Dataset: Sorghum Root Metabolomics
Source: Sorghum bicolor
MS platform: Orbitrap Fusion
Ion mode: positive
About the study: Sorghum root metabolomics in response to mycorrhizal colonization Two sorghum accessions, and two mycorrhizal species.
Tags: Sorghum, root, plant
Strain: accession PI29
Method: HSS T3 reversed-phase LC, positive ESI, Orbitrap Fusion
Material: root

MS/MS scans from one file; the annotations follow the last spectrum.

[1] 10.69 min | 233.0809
strong (>30%): 145.1008 [C11H13+ (loss of C2O4)] 163.1113 173.0958
medium (5-30%): 93.0697 [C7H9+ (loss of C6H4O4)] 105.0694 [C8H9+ (loss of C5H4O4)] 107.0486 [C7H7O+ (loss of C6H6O3)] 117.0694 [C9H9+ (loss of C4H4O4)] 119.0850 [C9H11+ (loss of C4H2O4)] 121.0644 [C8H9O+ (loss of C5H4O3)] 129.0693 [C10H9+ (loss of C3H4O4)] 145.0641 [C10H9O+ (loss of C3H4O3)] 158.0718 [C11H10O+•] 159.1163 163.0750 [C10H11O2+ (loss of C3H2O2)] 174.0675 [C11H10O2+•] 175.0747 [C11H11O2+ (loss of C2H2O2)] 187.0753 [C12H11O2+ (loss of CH2O2)] 187.1113
[2] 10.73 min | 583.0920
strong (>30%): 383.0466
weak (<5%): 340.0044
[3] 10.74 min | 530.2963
strong (>30%): 269.1899 [C19H25O+] 287.2003 [C19H27O2+]
medium (5-30%): 95.0487 [C6H7O+] 175.1476 [C13H19+] 189.1270 [C13H17O+] 221.1540 227.1792 [C17H23+] 241.1944 [C18H25+] 251.1794 [C19H23+] 259.2050 [C18H27O+] 297.1847 305.2107 [C19H29O3+] 315.1964
weak (<5%): 187.1479 [C14H19+] 193.1573 [C13H21O+] 225.1640 [C17H21+]
[4] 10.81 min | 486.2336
strong (>30%): 261.1483 [C16H21O3+]
medium (5-30%): 201.1267 [C14H17O+] 229.1228 233.0806 [C13H13O4+] 243.1376 [C16H19O2+] 261.1169 289.1432 [C17H21O4+ (loss of C6H15NO6)]
weak (<5%): 251.0901 [C13H15O5+] 271.1343
[5] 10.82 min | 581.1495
strong (>30%): 167.0334 [C8H7O4+] 315.0863
medium (5-30%): 127.0390 [C6H7O3+] 193.0499 255.0656 299.0912 [C17H15O5+] 459.0830
weak (<5%): 522.6960
[6] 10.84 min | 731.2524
strong (>30%): 357.1148 [C14H22NaO9+] 687.2611 [C33H44NaO14+ (loss of CO2)] 731.2512 [precursor]
medium (5-30%): 213.0729 [C8H14NaO5+] 215.0672 [C11H12NaO3+] 481.1671 [C21H30NaO11+] 557.2000 [C29H33O11+ (loss of C5H11NaO5)] 627.2445 671.2297 [C32H40NaO14+ (loss of C2H4O2)]
weak (<5%): 169.0462 [C6H10NaO4+] 224.1947 255.0821 [C10H16NaO6+] 285.0936 [C11H18NaO7+] 305.3792 341.1201 [C14H22NaO8+] 341.2003
[7] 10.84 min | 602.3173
strong (>30%): 85.0279 [C4H5O2+] 105.0177 [C3H5O4+] 127.0384 [C6H7O3+] 159.0283 [C6H7O5+] 255.2106 [C19H27+] 273.2212 [C19H29O+]
medium (5-30%): 81.0330 [C5H5O+] 87.0071 [C3H3O3+] 97.0278 [C5H5O2+] 99.0434 [C5H7O2+] 109.0278 [C6H5O2+] 145.0490 [C6H9O4+] 173.1319 [C13H17+] 191.1425 [C13H19O+] 231.0497 [C9H11O7+] 283.2059 301.2162 319.2267 [C20H31O3+]
[8] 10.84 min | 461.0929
strong (>30%): 299.0912
medium (5-30%): 85.0279 [C4H5O2+] 109.0278 [C6H5O2+] 127.0382 [C6H7O3+] 213.1467 284.0676
weak (<5%): 171.0279 [C7H7O5+] 189.0550
[9] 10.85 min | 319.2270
strong (>30%): 255.2103 [C19H27+ (loss of CH2O2 + H2O)] 273.2210 [C19H29O+ (loss of CH2O2)]
medium (5-30%): 95.0848 [C7H11+] 107.0847 [C8H11+] 121.1005 [C9H13+ (loss of C11H18O3)] 133.1004 [C10H13+ (loss of C10H18O3)] 135.1161 [C10H15+ (loss of C10H16O3)] 145.1005 [C11H13+ (loss of C9H18O3)] 147.1161 [C11H15+ (loss of C9H16O3)] 159.1162 [C12H15+ (loss of C8H16O3)] 161.1320 [C12H17+ (loss of C8H14O3)] 173.1321 [C13H17+ (loss of C7H14O3)] 191.1425 [C13H19O+ (loss of C7H12O2)] 199.1475 [C15H19+ (loss of C5H12O3)] 213.1629 [C16H21+ (loss of C4H10O3)] 217.1585 [C15H21O+ (loss of C5H10O2)] 283.2053 [C20H27O+ (loss of 2 H2O)] 301.2158 [C20H29O2+ (loss of H2O)]
[10] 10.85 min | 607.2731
strong (>30%): 271.0418 [C9H12NaO8+] 563.2823 [C28H44NaO10+ (loss of CO2)] 607.2714 [precursor]
medium (5-30%): 227.0520 [C8H12NaO6+] 283.0961 [C17H15O4+] 359.2184 [C20H32NaO4+] 521.2735 [C28H41O9+ (loss of CH3NaO3)]
weak (<5%): 127.0391 [C6H7O3+] 169.0487 [C8H9O4+] 185.0403 589.2587 [C29H42NaO11+ (loss of H2O)]
[11] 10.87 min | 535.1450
strong (>30%): 287.0909 [C16H15O5+]
medium (5-30%): 137.0228 [C7H5O3+] 177.0541 [C10H9O3+] 491.2257
[12] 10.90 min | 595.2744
strong (>30%): 175.0386 [C10H7O3+] 207.0648 [C11H11O4+]
weak (<5%): 147.0434 [C9H7O2+] 149.0960 [C10H13O+]

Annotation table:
1 (233.0809): Ion formula C13H13O4+; adduct and structure open. Estimated probability 0.98.
2 (583.0920): No confident match or formula.
3 (530.2963): Ion C26H44NO10+, likely [M+NH4]+ of C26H40O10; structure open. Estimated probability 0.95.
4 (486.2336): Ion C23H36NO10+, likely [M+NH4]+ of C23H32O10; structure open.
5 (581.1495): Ion formula C26H29O15+; adduct and structure open.
6 (731.2524): Ion C34H44NaO16+, likely [M+Na]+ of C34H44O16; structure open.
7 (602.3173): Ion C29H48NO12+, likely [M+NH4]+ of C29H44O12; structure open.
8 (461.0929): Tentative composition C18H21O14+. Another ion of the same compound would help confirm this.
9 (319.2270): Ion formula C20H31O3+; adduct and structure open. Estimated probability 1.00.
10 (607.2731): Ion C29H44NaO12+, likely [M+Na]+ of C29H44O12; structure open. Likely class: Prenol lipids.
11 (535.1450): Ion C25H27O13+, likely [M+H]+ of C25H26O13; structure open.
12 (595.2744): Ion formula C30H43O12+; adduct and structure open.
